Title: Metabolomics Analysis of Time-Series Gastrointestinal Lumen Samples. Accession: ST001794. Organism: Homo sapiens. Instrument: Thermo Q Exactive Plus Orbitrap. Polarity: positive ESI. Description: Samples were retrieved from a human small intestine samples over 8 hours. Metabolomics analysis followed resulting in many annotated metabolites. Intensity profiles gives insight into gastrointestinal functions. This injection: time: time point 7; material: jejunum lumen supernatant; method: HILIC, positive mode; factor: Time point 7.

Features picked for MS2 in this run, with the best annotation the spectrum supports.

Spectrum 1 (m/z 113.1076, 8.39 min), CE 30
BIG PEAKS: 70.065 [C4H8N+ (C2H5N lost)] / 96.081 [C6H10N+ (NH3 lost)] / 113.108 [C6H13N2+ precursor] | MID-SIZE PEAKS: 56.050 [C3H6N+ (C3H7N lost)] / 58.066 [C3H8N+ (C3H5N lost)] / 72.081 [C4H10N+ (C2H3N lost)] | SMALL PEAKS: 53.039 / 55.055 / 79.054 / 81.058
-> The ion is C6H13N2+.

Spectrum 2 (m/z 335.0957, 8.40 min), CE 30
BIG PEAKS: 335.096 [C11H20NaO10+ precursor] | MID-SIZE PEAKS: 317.085 [C11H18NaO9+ (H2O lost)] | SMALL PEAKS: 169.048 [C6H10NaO4+] / 171.027 [C5H8NaO5+] / 173.043 [C5H10NaO5+] / 187.058 [C6H12NaO5+] / 203.053 [C6H12NaO6+] / 275.074 [C9H16NaO8+ (C2H4O2 lost)]
-> Ion C11H20NaO10+, likely [M+Na]+ of C11H20O10; structure open.

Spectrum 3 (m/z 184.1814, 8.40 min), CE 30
BIG PEAKS: 72.081 [C4H10N+] / 113.108 [C6H13N2+ (C4H9N lost)] | MID-SIZE PEAKS: 96.081 [C6H10N+ (C4H12N2 lost)] / 110.072 / 139.123 [C8H15N2+ (C2H7N lost)] / 156.078 / 184.182 [C10H22N3+ precursor] | SMALL PEAKS: 70.065 [C4H8N+] / 98.096 / 141.139
-> The ion is C10H22N3+.

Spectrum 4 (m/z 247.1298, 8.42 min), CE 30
BIG PEAKS: 72.081 [C4H10N+ valine immonium] / 148.061 [C5H10NO4+ (C5H9NO lost)] | MID-SIZE PEAKS: 124.087 / 247.130 [C10H19N2O5+ precursor] | SMALL PEAKS: 55.055 [C4H7+] / 86.096 / 102.055 [C4H8NO2+] / 130.050 [C5H8NO3+] / 201.124
-> Neutral formula C10H18N2O5 ([M+H]+); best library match Val-Glu, SMILES CC(C)C(N)C(=O)NC(CCC(=O)O)C(=O)O.

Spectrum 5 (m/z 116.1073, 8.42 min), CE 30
BIG PEAKS: 72.081 [C4H10N+ (C2H4O lost)] | MID-SIZE PEAKS: 74.096 [C4H12N+ (C2H2O lost)] / 98.097 [C6H12N+ (H2O lost)] / 116.107 [C6H14NO+ precursor] | SMALL PEAKS: 70.065 / 73.084
-> The ion is C6H14NO+.

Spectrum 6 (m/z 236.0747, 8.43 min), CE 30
BIG PEAKS: 141.001 [C6H5O2S+ (C6H9N lost)] / 219.049 [C12H11O2S+ (NH3 lost)] | MID-SIZE PEAKS: 95.050 [C6H7O+] / 127.954 / 205.918
-> [M+NH4]+ of C12H10O2S: Diphenylsulfone, O=S(=O)(c1ccccc1)c1ccccc1.
Structure candidates for C12H10O2S [M+NH4]+, most likely first: Diphenylsulfone, O=S(=O)(c1ccccc1)c1ccccc1, p=95% | not listed, p=5%

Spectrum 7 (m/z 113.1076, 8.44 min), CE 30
BIG PEAKS: 70.065 [C4H8N+ (C2H5N lost)] / 96.081 [C6H10N+ (NH3 lost)] / 113.108 [C6H13N2+ precursor] | MID-SIZE PEAKS: 56.050 [C3H6N+ (C3H7N lost)] / 58.065 [C3H8N+ (C3H5N lost)] / 72.081 [C4H10N+ (C2H3N lost)] | SMALL PEAKS: 53.039 / 79.054 / 81.057 / 94.065
-> The ion is C6H13N2+.

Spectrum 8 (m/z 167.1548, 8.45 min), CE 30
BIG PEAKS: 167.155 [C10H19N2+ precursor] | MID-SIZE PEAKS: 125.108 [C7H13N2+ (C3H6 lost)] | SMALL PEAKS: 70.065 / 96.081 [C6H10N+ (C4H9N lost)] / 122.097 [C8H12N+ (C2H7N lost)] / 124.112 [C8H14N+ (C2H5N lost)] / 126.128 [C8H16N+ (C2H3N lost)] / 138.116 / 139.123 [C8H15N2+ (C2H4 lost)] / 152.132
-> The ion is C10H19N2+.

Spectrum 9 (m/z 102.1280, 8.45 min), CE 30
BIG PEAKS: 102.128 [C6H16N+ precursor] | MID-SIZE PEAKS: 56.050 / 58.066 [C3H8N+ (C3H8 lost)] / 60.081 [C3H10N+ (C3H6 lost)] / 74.097 [C4H12N+ (C2H4 lost)] | SMALL PEAKS: 72.081 [C4H10N+ (C2H6 lost)] / 74.060
-> The ion is C6H16N+.

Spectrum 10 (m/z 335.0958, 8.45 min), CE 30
BIG PEAKS: 335.096 [C11H20NaO10+ precursor] | MID-SIZE PEAKS: 317.085 [C11H18NaO9+ (H2O lost)] | SMALL PEAKS: 171.027 [C5H8NaO5+] / 173.043 [C5H10NaO5+] / 187.058 [C6H12NaO5+] / 203.053 [C6H12NaO6+] / 203.212 / 275.074 [C9H16NaO8+ (C2H4O2 lost)]
-> Ion C11H20NaO10+, likely [M+Na]+ of C11H20O10; structure open.

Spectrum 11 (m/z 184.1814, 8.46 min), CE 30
BIG PEAKS: 72.081 [C4H10N+] / 113.108 [C6H13N2+ (C4H9N lost)] | MID-SIZE PEAKS: 96.081 [C6H10N+ (C4H12N2 lost)] / 139.124 [C8H15N2+ (C2H7N lost)] / 184.182 [C10H22N3+ precursor] | SMALL PEAKS: 70.065 / 98.097 / 110.071 / 141.139 / 156.077
-> The ion is C10H22N3+.

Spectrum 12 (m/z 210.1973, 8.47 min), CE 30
BIG PEAKS: 139.123 [C8H15N2+ (C4H9N lost)] | MID-SIZE PEAKS: 72.081 [C4H10N+] / 97.076 [C5H9N2+] / 98.097 [C6H12N+] / 100.112 [C6H14N+] / 141.001 / 167.155 [C10H19N2+ (C2H5N lost)] | SMALL PEAKS: 95.049 / 111.092 [C6H11N2+ (C6H13N lost)] / 210.199 [C12H24N3+ precursor]
-> The ion is C12H24N3+.

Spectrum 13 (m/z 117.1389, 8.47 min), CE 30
BIG PEAKS: 58.065 [C3H8N+ (C3H9N lost)] / 72.081 [C4H10N+ (C2H7N lost)] / 73.084 / 100.112 [C6H14N+ (NH3 lost)] | MID-SIZE PEAKS: 117.139 [C6H17N2+ precursor]
-> Ion C6H17N2+, likely [M+H]+ of C6H16N2; structure open.

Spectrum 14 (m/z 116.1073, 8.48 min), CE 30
BIG PEAKS: 72.081 [C4H10N+ (C2H4O lost)] | MID-SIZE PEAKS: 74.096 [C4H12N+ (C2H2O lost)] / 98.096 [C6H12N+ (H2O lost)] / 116.107 [C6H14NO+ precursor] | SMALL PEAKS: 70.065 / 73.084 / 104.049
-> The ion is C6H14NO+.

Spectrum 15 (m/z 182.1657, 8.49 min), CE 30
BIG PEAKS: 139.123 [C8H15N2+ (C2H5N lost)] | MID-SIZE PEAKS: 97.077 [C5H9N2+ (C5H11N lost)] / 98.097 [C6H12N+ (C4H8N2 lost)] / 111.092 [C6H11N2+ (C4H9N lost)] | SMALL PEAKS: 72.081 [C4H10N+] / 113.107 / 122.097 / 182.166 [C10H20N3+ precursor]
-> Ion C10H20N3+, likely [M+H]+ of C10H19N3; structure open.

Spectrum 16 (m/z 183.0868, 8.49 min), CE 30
BIG PEAKS: 69.034 [C4H5O+] / 83.049 [C5H7O+] / 85.028 [C4H5O2+ (C2H10O4 lost)] / 111.044 [C6H7O2+ (H8O4 lost)] / 129.055 [C6H9O3+ (3 H2O lost)] | MID-SIZE PEAKS: 57.034 [C3H5O+] / 61.029 [C2H5O2+] / 87.044 [C4H7O2+ (C2H8O4 lost)] / 99.044 [C5H7O2+ (CH8O4 lost)] / 140.127
-> Level 3: C6H14O6 | [M+H]+ | Mannitol or isomer | OC(C(O)CO)C(O)C(O)CO

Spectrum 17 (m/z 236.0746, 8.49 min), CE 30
BIG PEAKS: 141.001 [C6H5O2S+ (C6H9N lost)] / 219.048 [C12H11O2S+ (NH3 lost)] | MID-SIZE PEAKS: 95.049 [C6H7O+] / 197.927 / 197.948 | SMALL PEAKS: 223.977
-> [M+NH4]+ of C12H10O2S: Diphenylsulfone, O=S(=O)(c1ccccc1)c1ccccc1.
Structure candidates for C12H10O2S [M+NH4]+, most likely first: Diphenylsulfone, O=S(=O)(c1ccccc1)c1ccccc1, p=94% | not listed, p=6%

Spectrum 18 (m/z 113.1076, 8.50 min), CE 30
BIG PEAKS: 70.065 [C4H8N+ (C2H5N lost)] / 96.081 [C6H10N+ (NH3 lost)] / 113.108 [C6H13N2+ precursor] | MID-SIZE PEAKS: 58.066 [C3H8N+ (C3H5N lost)] | SMALL PEAKS: 53.039 / 56.050 [C3H6N+ (C3H7N lost)] / 72.081 [C4H10N+ (C2H3N lost)] / 79.055 / 81.058 / 94.065
-> The ion is C6H13N2+.

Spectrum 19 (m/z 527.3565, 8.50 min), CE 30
BIG PEAKS: 86.097 [C5H12N+] / 244.166 [C11H22N3O3+] / 301.188 [C13H25N4O4+] / 527.356 [C25H47N6O6+ precursor] | MID-SIZE PEAKS: 70.065 [C4H8N+] / 127.087 [C6H11N2O+] / 147.114 [C6H15N2O2+] / 155.082 [C7H11N2O2+] / 199.182 [C11H23N2O+] / 414.272 [C19H36N5O5+]
-> Ion C25H47N6O6+, likely [M+H]+ of C25H46N6O6; structure open.

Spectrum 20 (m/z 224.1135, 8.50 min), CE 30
BIG PEAKS: 86.060 [C4H8NO+] / 188.092 [C8H14NO4+ (2 H2O lost)] / 206.103 [C8H16NO5+ (H2O lost)] | MID-SIZE PEAKS: 62.060 [C2H8NO+] / 74.060 [C3H8NO+] / 97.029 [C5H5O2+] / 128.071 [C6H10NO2+ (C2H8O4 lost)] / 158.082 [C7H12NO3+ (CH6O3 lost)] / 224.110 | SMALL PEAKS: 170.081 [C8H12NO3+ (3 H2O lost)]
-> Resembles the [M+H]+ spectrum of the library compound (CC(NC(C=O)C(O)C(O)C(O)CO)C(O)O, m/z 254.1234); the precursor differs by -CH2O. 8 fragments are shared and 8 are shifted. Formula C8H17NO6, [M+H]+. The scaffold is a hypothesis.

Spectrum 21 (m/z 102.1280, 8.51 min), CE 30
BIG PEAKS: 102.128 [C6H16N+ precursor] | MID-SIZE PEAKS: 58.065 [C3H8N+ (C3H8 lost)] / 60.081 [C3H10N+ (C3H6 lost)] / 74.097 [C4H12N+ (C2H4 lost)] | SMALL PEAKS: 53.003 / 56.050 / 72.081 [C4H10N+ (C2H6 lost)] / 74.060
-> The ion is C6H16N+.

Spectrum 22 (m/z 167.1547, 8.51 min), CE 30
BIG PEAKS: 167.155 [C10H19N2+ precursor] | MID-SIZE PEAKS: 125.108 [C7H13N2+ (C3H6 lost)] | SMALL PEAKS: 96.081 / 122.097 [C8H12N+ (C2H7N lost)] / 124.112 [C8H14N+ (C2H5N lost)] / 126.129 / 138.116 / 139.123 [C8H15N2+ (C2H4 lost)] / 152.131
-> The ion is C10H19N2+.

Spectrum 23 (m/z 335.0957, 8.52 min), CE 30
BIG PEAKS: 335.096 [C11H20NaO10+ precursor] | MID-SIZE PEAKS: 317.085 [C11H18NaO9+ (H2O lost)] | SMALL PEAKS: 84.044 / 104.053 / 150.059 / 168.077 / 173.042 [C5H10NaO5+] / 203.052 [C6H12NaO6+] / 275.075 [C9H16NaO8+ (C2H4O2 lost)] / 317.127
-> Ion C11H20NaO10+, likely [M+Na]+ of C11H20O10; structure open.

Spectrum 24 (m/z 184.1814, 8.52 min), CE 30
BIG PEAKS: 72.081 [C4H10N+] / 113.108 [C6H13N2+ (C4H9N lost)] | MID-SIZE PEAKS: 96.081 [C6H10N+ (C4H12N2 lost)] / 139.123 [C8H15N2+ (C2H7N lost)] / 184.182 [C10H22N3+ precursor] | SMALL PEAKS: 70.065 / 98.096 / 141.139
-> The ion is C10H22N3+.

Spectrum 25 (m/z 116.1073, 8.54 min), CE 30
BIG PEAKS: 72.081 [C4H10N+ (C2H4O lost)] | MID-SIZE PEAKS: 74.096 [C4H12N+ (C2H2O lost)] / 98.097 [C6H12N+ (H2O lost)] / 116.107 [C6H14NO+ precursor] | SMALL PEAKS: 73.084
-> The ion is C6H14NO+.

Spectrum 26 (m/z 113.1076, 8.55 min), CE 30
BIG PEAKS: 70.065 [C4H8N+ (C2H5N lost)] / 96.081 [C6H10N+ (NH3 lost)] / 113.108 [C6H13N2+ precursor] | MID-SIZE PEAKS: 58.065 [C3H8N+ (C3H5N lost)] / 72.081 [C4H10N+ (C2H3N lost)] | SMALL PEAKS: 53.039 / 56.050 [C3H6N+ (C3H7N lost)] / 79.054 / 81.057 / 94.066
-> The ion is C6H13N2+.

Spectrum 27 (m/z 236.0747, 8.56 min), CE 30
BIG PEAKS: 141.001 [C6H5O2S+ (C6H9N lost)] / 219.048 [C12H11O2S+ (NH3 lost)] | MID-SIZE PEAKS: 95.050 [C6H7O+] / 162.940 / 186.006 / 218.102
-> [M+NH4]+ of C12H10O2S: Diphenylsulfone, O=S(=O)(c1ccccc1)c1ccccc1. Likely class: Benzene and substituted derivatives.
Structure candidates for C12H10O2S [M+NH4]+, most likely first: Diphenylsulfone, O=S(=O)(c1ccccc1)c1ccccc1, p=95% | not listed, p=5%

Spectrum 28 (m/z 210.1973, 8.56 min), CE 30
BIG PEAKS: 139.123 [C8H15N2+ (C4H9N lost)] | MID-SIZE PEAKS: 72.081 [C4H10N+] / 100.112 [C6H14N+] / 141.001 / 167.155 [C10H19N2+ (C2H5N lost)] | SMALL PEAKS: 95.049 / 97.076 / 98.097 / 111.092 [C6H11N2+ (C6H13N lost)] / 125.108
-> The ion is C12H24N3+.

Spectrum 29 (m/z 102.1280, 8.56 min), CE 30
BIG PEAKS: 102.128 [C6H16N+ precursor] | MID-SIZE PEAKS: 58.066 [C3H8N+ (C3H8 lost)] / 60.081 [C3H10N+ (C3H6 lost)] / 74.097 [C4H12N+ (C2H4 lost)] | SMALL PEAKS: 56.050 / 72.081 [C4H10N+ (C2H6 lost)] / 74.060
-> The ion is C6H16N+.

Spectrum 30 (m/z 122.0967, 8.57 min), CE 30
BIG PEAKS: 122.097 [C8H12N+ precursor] | SMALL PEAKS: 79.054 [C6H7+ (C2H5N lost)] / 81.070 [C6H9+ (C2H3N lost)] / 94.065 [C6H8N+ (C2H4 lost)]
-> The ion is C8H12N+.
